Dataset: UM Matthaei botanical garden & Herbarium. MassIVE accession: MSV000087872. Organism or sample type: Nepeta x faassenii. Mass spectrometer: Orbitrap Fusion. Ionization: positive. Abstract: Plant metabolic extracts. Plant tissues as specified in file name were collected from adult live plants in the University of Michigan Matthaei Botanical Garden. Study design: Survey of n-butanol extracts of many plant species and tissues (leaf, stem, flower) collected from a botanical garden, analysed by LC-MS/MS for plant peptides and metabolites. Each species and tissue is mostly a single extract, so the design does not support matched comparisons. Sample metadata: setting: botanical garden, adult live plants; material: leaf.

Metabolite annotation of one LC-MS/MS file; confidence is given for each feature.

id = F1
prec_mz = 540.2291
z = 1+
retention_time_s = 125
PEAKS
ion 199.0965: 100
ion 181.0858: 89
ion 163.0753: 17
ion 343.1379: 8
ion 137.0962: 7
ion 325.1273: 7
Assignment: Likely formula C22H34O14 ([M+NH4]+, ion C22H38NO14+). Class: Prenol lipids. Estimated probability 0.99.
Structure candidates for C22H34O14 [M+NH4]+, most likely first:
  CC1CCC2C(C(=O)OC3OC(CO)C(O)C(O)C3O)=COC(OC3OC(CO)C(O)C(O)C3O)C12, p=0.17
  CC1CCC2C(C(=O)O)=COC(OC3OC(COC4OC(CO)C(O)C(O)C4O)C(O)C(O)C3O)C12, p=0.11
  none of these, p=0.72
Peak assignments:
  343.1379: C16H23O8+
  199.0965: C10H15O4+
  181.0858: C10H13O3+
  163.0753: C10H11O2+
  137.0962: C9H13O+

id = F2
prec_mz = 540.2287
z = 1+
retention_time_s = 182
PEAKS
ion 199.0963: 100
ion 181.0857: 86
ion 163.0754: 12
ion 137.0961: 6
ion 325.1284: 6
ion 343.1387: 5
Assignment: Likely formula C22H34O14 ([M+NH4]+, ion C22H38NO14+). Class: Prenol lipids. Estimated probability 0.98.
Structure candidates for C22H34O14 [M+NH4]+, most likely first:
  CC1CCC2C(C(=O)OC3OC(CO)C(O)C(O)C3O)=COC(OC3OC(CO)C(O)C(O)C3O)C12, p=0.17
  CC1CCC2C(C(=O)O)=COC(OC3OC(COC4OC(CO)C(O)C(O)C4O)C(O)C(O)C3O)C12, p=0.11
  none of these, p=0.72
Peak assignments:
  343.1387: C16H23O8+
  199.0963: C10H15O4+
  181.0857: C10H13O3+
  163.0754: C10H11O2+
  137.0961: C9H13O+

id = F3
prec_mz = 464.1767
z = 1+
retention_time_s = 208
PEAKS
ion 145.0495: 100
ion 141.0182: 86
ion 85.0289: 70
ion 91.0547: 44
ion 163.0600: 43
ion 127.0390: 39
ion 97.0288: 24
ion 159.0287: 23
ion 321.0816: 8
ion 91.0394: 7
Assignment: Likely formula C19H26O12 ([M+NH4]+, ion C19H30NO12+). Class: Organooxygen compounds. Estimated probability 1.00.
Peak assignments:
  321.0816: C12H17O10+
  163.0600: C6H11O5+
  159.0287: C6H7O5+
  145.0495: C6H9O4+
  141.0182: C6H5O4+
  127.0390: C6H7O3+
  97.0288: C5H5O2+
  91.0547: C7H7+
  91.0394: C3H7O3+
  85.0289: C4H5O2+

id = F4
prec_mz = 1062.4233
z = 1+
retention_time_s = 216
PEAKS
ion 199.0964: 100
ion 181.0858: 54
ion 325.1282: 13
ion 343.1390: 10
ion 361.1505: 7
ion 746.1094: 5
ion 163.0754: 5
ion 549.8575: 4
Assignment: Likely formula C22H34O14 ([2M+NH4]+, ion C44H72NO28+). Class: Prenol lipids. Another ion of the same compound would help confirm this. Estimated probability 0.92.
Peak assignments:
  746.1094: C21H32NO28+
  361.1505: C16H25O9+
  343.1390: C16H23O8+
  325.1282: C16H21O7+
  199.0964: C10H15O4+
  181.0858: C10H13O3+
  163.0754: C10H11O2+

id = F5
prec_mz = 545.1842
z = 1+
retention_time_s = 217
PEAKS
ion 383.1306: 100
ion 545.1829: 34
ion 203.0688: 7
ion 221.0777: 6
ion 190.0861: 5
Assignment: Composition C22H34NaO14+; not identified further. Estimated probability 0.98.
Peak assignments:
  545.1829: C22H34NaO14+ (precursor)
  383.1306: C16H24NaO9+
  221.0777: C10H14NaO4+
  203.0688: C10H12NaO3+

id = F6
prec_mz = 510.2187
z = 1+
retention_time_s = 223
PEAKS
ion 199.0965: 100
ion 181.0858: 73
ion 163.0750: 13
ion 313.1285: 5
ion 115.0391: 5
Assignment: Likely formula C21H32O13 ([M+NH4]+, ion C21H36NO13+). Estimated probability 0.90.
Peak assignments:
  313.1285: C15H21O7+
  199.0965: C10H15O4+
  181.0858: C10H13O3+
  163.0750: C10H11O2+
  115.0391: C5H7O3+

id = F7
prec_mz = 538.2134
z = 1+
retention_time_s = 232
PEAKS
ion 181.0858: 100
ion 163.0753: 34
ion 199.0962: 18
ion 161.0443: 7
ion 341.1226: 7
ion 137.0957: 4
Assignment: Likely formula C22H32O14 ([M+NH4]+, ion C22H36NO14+). Class: Prenol lipids. Estimated probability 0.98.
Peak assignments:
  341.1226: C16H21O8+
  199.0962: C10H15O4+
  181.0858: C10H13O3+
  163.0753: C10H11O2+
  161.0443: C6H9O5+
  137.0957: C9H13O+

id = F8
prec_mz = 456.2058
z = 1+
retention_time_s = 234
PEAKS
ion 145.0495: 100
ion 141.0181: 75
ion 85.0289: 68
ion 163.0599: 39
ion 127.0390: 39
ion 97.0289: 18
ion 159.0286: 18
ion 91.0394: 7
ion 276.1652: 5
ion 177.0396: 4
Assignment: Likely formula C18H30O12 ([M+NH4]+, ion C18H34NO12+). Class: Fatty Acyls. Estimated probability 0.99.
Peak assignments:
  177.0396: C6H9O6+
  163.0599: C6H11O5+
  159.0286: C6H7O5+
  145.0495: C6H9O4+
  141.0181: C6H5O4+
  127.0390: C6H7O3+
  97.0289: C5H5O2+
  91.0394: C3H7O3+
  85.0289: C4H5O2+

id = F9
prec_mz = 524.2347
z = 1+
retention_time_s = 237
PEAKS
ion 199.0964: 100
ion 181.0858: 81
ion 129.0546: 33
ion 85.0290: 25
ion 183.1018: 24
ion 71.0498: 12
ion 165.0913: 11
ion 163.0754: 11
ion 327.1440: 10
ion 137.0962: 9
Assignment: Level 3: related to the [M+NH4]+ ion of Teucardoside, CC1=CC(=O)C2(OC3OC(C)C(O)C(O)C3O)C=COC(OC3OC(CO)C(O)C(O)C3O)C12, with +CH4 (+16.0313 Da). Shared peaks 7, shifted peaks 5. Likely C22H34O13, observed as [M+NH4]+. The link is tentative.
Peak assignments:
  327.1440: C16H23O7+
  199.0964: C10H15O4+
  181.0858: C10H13O3+
  163.0754: C10H11O2+
  129.0546: C6H9O3+
  85.0290: C4H5O2+
  71.0498: C4H7O+

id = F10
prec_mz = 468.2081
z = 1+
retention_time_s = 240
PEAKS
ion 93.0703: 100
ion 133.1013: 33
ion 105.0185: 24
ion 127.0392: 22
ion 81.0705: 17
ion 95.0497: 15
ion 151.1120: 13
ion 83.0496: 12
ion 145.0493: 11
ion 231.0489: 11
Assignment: Likely formula C19H30O12 ([M+NH4]+, ion C19H34NO12+). Estimated probability 0.97.
Peak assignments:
  151.1120: C10H15O+
  145.0493: C6H9O4+
  133.1013: C10H13+
  127.0392: C6H7O3+
  105.0185: C3H5O4+
  95.0497: C6H7O+
  93.0703: C7H9+
  83.0496: C5H7O+
  81.0705: C6H9+

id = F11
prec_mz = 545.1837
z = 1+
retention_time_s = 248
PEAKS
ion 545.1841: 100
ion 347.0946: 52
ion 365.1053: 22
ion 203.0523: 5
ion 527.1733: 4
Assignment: Likely formula C22H34O14 ([M+Na]+, ion C22H34NaO14+). Estimated probability 1.00.
Structure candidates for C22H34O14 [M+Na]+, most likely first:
  CC1CCC2C(C(=O)O)=COC(OC3OC(COC4OC(CO)C(O)C(O)C4O)C(O)C(O)C3O)C12, p=0.25
  CC1CCC2C(C(=O)O)=COC(OC3OC(CO)C(O)C(OC4OC(CO)C(O)C(O)C4O)C3O)C12 (in silico), p=0.04
  none of these, p=0.71
Peak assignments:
  545.1841: C22H34NaO14+ (precursor)
  527.1733: C22H32NaO13+ loss of H2O
  365.1053: C12H22NaO11+
  347.0946: C12H20NaO10+
  203.0523: C6H12NaO6+

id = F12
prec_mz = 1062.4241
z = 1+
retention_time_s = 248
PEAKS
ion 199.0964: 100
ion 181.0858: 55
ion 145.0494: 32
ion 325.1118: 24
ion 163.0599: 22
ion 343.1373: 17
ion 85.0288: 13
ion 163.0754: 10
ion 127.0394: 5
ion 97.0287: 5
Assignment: Likely formula C22H34O14 ([2M+NH4]+, ion C44H72NO28+). Class: Prenol lipids. Another ion of the same compound would help confirm this. Estimated probability 0.92.
Peak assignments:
  343.1373: C16H23O8+
  325.1118: C12H21O10+
  199.0964: C10H15O4+
  181.0858: C10H13O3+
  163.0754: C10H11O2+
  163.0599: C6H11O5+
  145.0494: C6H9O4+
  127.0394: C6H7O3+
  97.0287: C5H5O2+
  85.0288: C4H5O2+
